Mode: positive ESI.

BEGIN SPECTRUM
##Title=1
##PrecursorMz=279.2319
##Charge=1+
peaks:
    279.232;934 C18H31O2+ precursor
    261.221;329 C18H29O+ loss of H2O
    173.132;173
    147.117;187
    135.117;309
    123.117;341 C9H15+
    121.101;384
    109.101;619 C8H13+
    107.085;288 C8H11+
    95.086;982 C7H11+
    93.070;281 C7H9+
    81.070;999 C6H9+
    69.070;250 C5H9+
    67.055;589 C5H7+
END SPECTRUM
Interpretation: The ion is C18H31O2+. Likely class: Fatty Acyls. Estimated probability 1.00. Observed at 4.3 min.

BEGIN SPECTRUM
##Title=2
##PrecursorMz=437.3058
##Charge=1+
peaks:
    391.299;742 C28H39O+ loss of CH2O2
    201.164;775 C15H21+
    187.148;983 C14H19+
    185.133;658 C14H17+
    175.148;780 C13H19+
    173.133;735 C13H17+
    159.117;912
    145.101;936
    133.101;693
    121.101;850
    119.086;999 C9H11+
    109.101;679 C8H13+
    107.086;707 C8H11+
    95.086;938 C7H11+
END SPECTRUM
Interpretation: The ion is C29H41O3+. Estimated probability 1.00. Observed at 4.2 min.

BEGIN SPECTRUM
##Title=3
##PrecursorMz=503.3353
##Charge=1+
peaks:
    455.315;553 C29H43O4+ loss of CH4O2
    203.143;456 C14H19O+
    199.148;460 C15H19+
    187.148;999 C14H19+
    173.133;663 C13H17+
    159.117;573
    157.101;441 C12H13+
    147.117;581
    145.101;571
    133.101;724
    121.101;590
    119.085;784 C9H11+
    107.086;750 C8H11+
    95.086;682 C7H11+
END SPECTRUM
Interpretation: C30H47O6+; most likely C30H46O6 as [M+H]+. No structure assigned. Likely class: Prenol lipids. Estimated probability 0.90. Observed at 4.3 min.

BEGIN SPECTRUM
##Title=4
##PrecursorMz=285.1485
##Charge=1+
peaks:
    285.149;936 C18H21O3+ precursor
    267.138;372 C18H19O2+ loss of H2O
    257.154;999 C17H21O2+ loss of CO
    252.114;245 C17H16O2+•
    249.127;127 C18H17O+ loss of 2 H2O
    243.138;94 C16H19O2+ loss of C2H2O
    239.143;368 C17H19O+ loss of CH2O2
    227.106;119 C15H15O2+ loss of C3H6O
    225.127;126 C16H17O+ loss of C2H4O2
    224.119;126 C16H16O+•
    221.132;108 C17H17+ loss of CH2O2 + H2O
    211.148;155 C16H19+ loss of C2H2O3
    209.096;110 C15H13O+ loss of C3H8O2
    135.080;116 C9H11O+
END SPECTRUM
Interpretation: The ion is C18H21O3+. Estimated probability 1.00. Observed at 4.2 min.

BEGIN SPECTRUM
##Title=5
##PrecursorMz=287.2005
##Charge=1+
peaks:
    287.200;999 C19H27O2+ precursor
    269.190;365 C19H25O+ loss of H2O
    245.190;389 C17H25O+ loss of C2H2O
    227.179;556 C17H23+ loss of C2H4O2
    215.143;311 C15H19O+ loss of C4H8O
    173.132;332 C13H17+
    171.117;425 C13H15+
    151.112;347 C10H15O+
    149.096;673 C10H13O+
    137.096;316 C9H13O+
    135.080;334 C9H11O+
    119.085;371 C9H11+
    109.101;443 C8H13+
    107.085;829 C8H11+
END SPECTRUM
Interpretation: The ion is C19H27O2+. Estimated probability 0.99. Observed at 4.3 min.

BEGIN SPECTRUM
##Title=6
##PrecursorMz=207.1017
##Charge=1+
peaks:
    207.101;439 C12H15O3+ precursor
    175.039;760
    161.096;361 C11H13O+ loss of CH2O2
    151.039;211 C8H7O3+ loss of C4H8
    147.117;206
    147.044;616 C9H7O2+ loss of C3H8O
    133.101;395
    125.023;174 C6H5O3+ loss of C6H10
    123.044;183 C7H7O2+ loss of C5H8O
    119.049;679 C8H7O+ loss of C4H8O2
    109.028;999 C6H5O2+ loss of C6H10O
    105.070;338 C8H9+
    91.054;471 C7H7+
    81.034;280 C5H5O+
END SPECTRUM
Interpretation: The ion is C12H15O3+. Estimated probability 0.99. Observed at 4.1 min.

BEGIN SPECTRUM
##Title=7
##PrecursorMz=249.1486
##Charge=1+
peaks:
    249.148;999 C15H21O3+ precursor
    231.138;221 C15H19O2+ loss of H2O
    203.143;416 C14H19O+ loss of CH2O2
    189.127;161 C13H17O+ loss of C2H4O2
    185.132;180 C14H17+ loss of CH2O2 + H2O
    175.112;180 C12H15O+ loss of C3H6O2
    161.132;141 C12H17+ loss of C3H4O3
    161.096;141 C11H13O+ loss of C4H8O2
    147.117;123
    145.101;107
    133.101;152
    119.085;150 C9H11+
    107.085;140 C8H11+
    95.086;112 C7H11+
END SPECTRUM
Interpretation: The ion is C15H21O3+. Likely class: Prenol lipids. Estimated probability 1.00. Observed at 4.3 min.

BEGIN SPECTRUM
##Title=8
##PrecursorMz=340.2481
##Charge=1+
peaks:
    340.249;999 C19H34NO4+ precursor
    322.238;555 C19H32NO3+ loss of H2O
    308.101;26
    304.227;142 C19H30NO2+ loss of 2 H2O
    294.244;16
    286.180;59
    166.086;20
    153.078;23
    152.071;35 C8H10NO2+
    139.063;21
    138.055;16
    107.085;15
    95.086;16
    81.070;19
END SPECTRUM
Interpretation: C19H34NO4+; most likely C19H33NO4 as [M+H]+. No structure assigned. Estimated probability 0.83. Observed at 4.2 min.

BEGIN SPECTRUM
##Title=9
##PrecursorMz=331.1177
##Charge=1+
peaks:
    331.118;169 C18H19O6+ precursor
    281.081;37
    257.117;28
    253.086;59 C16H13O3+ loss of C2H6O3
    207.065;141 C11H11O4+
    179.070;999 C10H11O3+
    164.047;33
    151.075;260 C9H11O2+
    151.039;150 C8H7O3+
    147.044;574 C9H7O2+
    133.065;53 C9H9O+
    125.060;80 C7H9O2+
    119.049;128 C8H7O+
    91.054;56 C7H7+
END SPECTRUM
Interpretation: C18H19O6+; most likely C18H18O6 as [M+H]+. No structure assigned. Estimated probability 0.98. Observed at 4.3 min.

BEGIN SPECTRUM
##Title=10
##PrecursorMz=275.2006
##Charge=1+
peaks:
    275.200;999 C18H27O2+ precursor
    257.189;149 C18H25O+ loss of H2O
    159.117;143
    147.117;248
    145.101;155
    133.101;333
    121.101;119
    119.086;286 C9H11+
    107.085;127 C8H11+
    105.070;251 C8H9+
    95.086;144 C7H11+
    93.070;136 C7H9+
    91.054;154 C7H7+
    81.070;153 C6H9+
END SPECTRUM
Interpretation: The ion is C18H27O2+. Estimated probability 1.00. Observed at 4.2 min.

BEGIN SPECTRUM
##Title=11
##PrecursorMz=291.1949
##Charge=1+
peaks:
    291.196;986 C18H27O3+ precursor
    273.185;691 C18H25O2+ loss of H2O
    255.174;254 C18H23O+ loss of 2 H2O
    177.127;263 C12H17O+
    165.055;317 C9H9O3+
    145.101;196
    137.096;383 C9H13O+
    135.080;999 C9H11O+
    133.101;202
    119.086;274 C9H11+
    109.101;279 C8H13+
    107.085;251 C8H11+
    95.085;313 C7H11+
    81.070;233 C6H9+
END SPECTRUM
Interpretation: The ion is C18H27O3+. Estimated probability 0.98. Observed at 4.2 min.

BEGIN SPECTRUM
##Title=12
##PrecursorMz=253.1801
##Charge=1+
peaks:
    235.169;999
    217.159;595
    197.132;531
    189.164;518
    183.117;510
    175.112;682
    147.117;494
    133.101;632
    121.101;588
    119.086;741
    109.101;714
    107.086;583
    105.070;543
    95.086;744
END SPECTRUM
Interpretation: Not annotated. Observed at 4.1 min.

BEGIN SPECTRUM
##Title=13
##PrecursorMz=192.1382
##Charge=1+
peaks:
    192.138;362 C12H18NO+ precursor
    175.112;167 C12H15O+ loss of NH3
    157.101;100 C12H13+ loss of H2O + NH3
    147.117;40
    142.078;28
    133.101;37
    105.070;42 C8H9+ loss of C4H9NO
    100.076;402 C5H10NO+ loss of C7H8
    98.060;999 C5H8NO+ loss of C7H10
    95.086;39
    70.065;31
    58.066;23
    57.070;245 C4H9+
    55.055;26
END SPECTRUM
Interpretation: C12H18NO+; most likely C12H17NO as [M+H]+. No structure assigned. Estimated probability 0.89. Observed at 4.2 min.

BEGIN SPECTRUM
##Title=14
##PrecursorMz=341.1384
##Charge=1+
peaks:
    341.138;999 C20H21O5+ precursor
    313.143;562 C19H21O4+ loss of CO
    309.112;326 C19H17O4+ loss of CH4O
    295.133;320 C19H19O3+ loss of CH2O2
    284.104;196 C17H16O4+•
    281.117;315 C18H17O3+ loss of C2H4O2
    263.107;145 C18H15O2+ loss of C2H6O3
    256.109;160 C16H16O3+•
    255.101;165 C16H15O3+ loss of C4H6O2
    189.091;309 C12H13O2+
    177.054;265 C10H9O3+
    151.039;246 C8H7O3+
    149.060;172 C9H9O2+
    137.060;127 C8H9O2+
END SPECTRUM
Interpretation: The ion is C20H21O5+. Estimated probability 1.00. Observed at 4.1 min.

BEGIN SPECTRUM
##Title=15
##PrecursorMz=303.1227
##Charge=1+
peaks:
    303.122;265 C17H19O5+ precursor
    239.070;124 C15H11O3+ loss of C2H8O2
    179.070;999 C10H11O3+
    164.047;627 C9H8O3+•
    163.075;477 C10H11O2+
    153.055;184 C8H9O3+
    151.075;182 C9H11O2+
    148.052;143 C9H8O2+•
    147.044;802 C9H7O2+
    139.039;402 C7H7O3+
    137.060;249 C8H9O2+
    131.049;264 C9H7O+
    119.049;144 C8H7O+
    103.054;196 C8H7+
END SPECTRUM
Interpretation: C17H19O5+; most likely C17H18O5 as [M+H]+. No structure assigned. Estimated probability 0.82. Observed at 4.2 min.
Possible structures for C17H18O5 [M+H]+ (probability): COc1cc(C2Oc3cc(OC)c(O)cc3C2C)ccc1O: 30%; Melanoxin, (-)-, COc1ccc(C2Oc3cc(OC)c(O)cc3C2C)cc1O: 19%; something else: 51%

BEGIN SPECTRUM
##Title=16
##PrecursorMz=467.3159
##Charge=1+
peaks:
    467.318;999 C30H43O4+ precursor
    449.304;750 C30H41O3+ loss of H2O
    421.310;851 C29H41O2+ loss of CH2O2
    199.148;579 C15H19+
    187.148;579 C14H19+
    175.148;570 C13H19+
    173.132;678 C13H17+
    159.117;557
    145.101;617
    133.101;535
    121.101;554
    119.086;774 C9H11+
    107.085;810 C8H11+
    95.086;559 C7H11+
END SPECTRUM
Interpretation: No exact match. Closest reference: Asiatic Acid, CC1CCC2(C(=O)O)CCC3(C)C(=CCC4C5(C)CC(O)C(O)C(C)(CO)C5CCC43C)C2C1C ([M+H-H2O]+ 471.3469), shifted by -4.0313 (-H4). Ion formula C30H43O4+. The scaffold is a hypothesis. Observed at 4.1 min.

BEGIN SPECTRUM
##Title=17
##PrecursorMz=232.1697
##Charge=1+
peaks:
    232.170;999 C15H22NO+ precursor
    215.143;156 C15H19O+ loss of NH3
    187.148;334 C14H19+ loss of CH3NO
    186.136;66
    176.107;184 C11H14NO+ loss of C4H8
    159.117;116
    145.101;114
    133.101;78
    131.085;108 C10H11+
    119.085;102 C9H11+
    105.070;125 C8H9+
    95.085;57 C7H11+
    91.054;57 C7H7+
    81.070;65 C6H9+
END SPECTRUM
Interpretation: The ion is C15H22NO+. Estimated probability 1.00. Observed at 4.4 min.

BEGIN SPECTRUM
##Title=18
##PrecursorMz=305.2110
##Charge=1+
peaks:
    305.211;845 C19H29O3+ precursor
    287.200;535 C19H27O2+ loss of H2O
    245.190;782 C17H25O+ loss of C2H4O2
    227.179;745 C17H23+ loss of C2H6O3
    173.132;426 C13H17+
    171.117;504 C13H15+
    151.112;287 C10H15O+
    149.096;586 C10H13O+
    137.096;339 C9H13O+
    135.080;335 C9H11O+
    121.101;272
    119.085;320 C9H11+
    109.101;475 C8H13+
    107.085;999 C8H11+
END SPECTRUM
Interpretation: The ion is C19H29O3+. Estimated probability 0.99. Observed at 4.3 min.

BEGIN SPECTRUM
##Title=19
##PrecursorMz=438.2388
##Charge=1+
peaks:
    438.238;620 C25H32N3O4+ precursor
    421.213;53 C25H29N2O4+ loss of NH3
    292.202;299 C16H26N3O2+
    275.175;102 C16H23N2O2+
    274.191;27 C16H24N3O+
    221.128;34 C12H17N2O2+
    218.118;113
    204.102;999 C12H14NO2+
    203.118;30 C12H15N2O+
    147.044;778 C9H7O2+
    119.049;37 C8H7O+
    112.112;27
    72.081;77 C4H10N+
END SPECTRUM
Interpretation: C25H31N3O4, [M+H]+: Dicoumaroyl Spermidine or an isomer (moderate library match). O=C(C=Cc1ccc(O)cc1)NCCCCNCCCNC(=O)C=Cc1ccc(O)cc1. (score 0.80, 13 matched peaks). Observed at 4.2 min.

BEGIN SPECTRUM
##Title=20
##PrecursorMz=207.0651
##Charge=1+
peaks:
    207.065;999 C11H11O4+ precursor
    189.127;182
    179.070;342 C10H11O3+ loss of CO
    175.039;967 C10H7O3+ loss of CH4O
    164.047;286 C9H8O3+•
    161.132;311
    151.075;224 C9H11O2+ loss of C2O2
    147.117;485
    147.044;819 C9H7O2+ loss of C2H4O2
    133.101;233
    119.085;285 C9H11+ loss of C2O4
    119.049;865 C8H7O+ loss of C3H4O3
    105.070;217 C8H9+
    91.054;476 C7H7+
END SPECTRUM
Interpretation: The ion is C11H11O4+. Estimated probability 1.00. Observed at 4.2 min.

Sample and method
Source given for the study: environmental samples
MS platform: Q Exactive
Study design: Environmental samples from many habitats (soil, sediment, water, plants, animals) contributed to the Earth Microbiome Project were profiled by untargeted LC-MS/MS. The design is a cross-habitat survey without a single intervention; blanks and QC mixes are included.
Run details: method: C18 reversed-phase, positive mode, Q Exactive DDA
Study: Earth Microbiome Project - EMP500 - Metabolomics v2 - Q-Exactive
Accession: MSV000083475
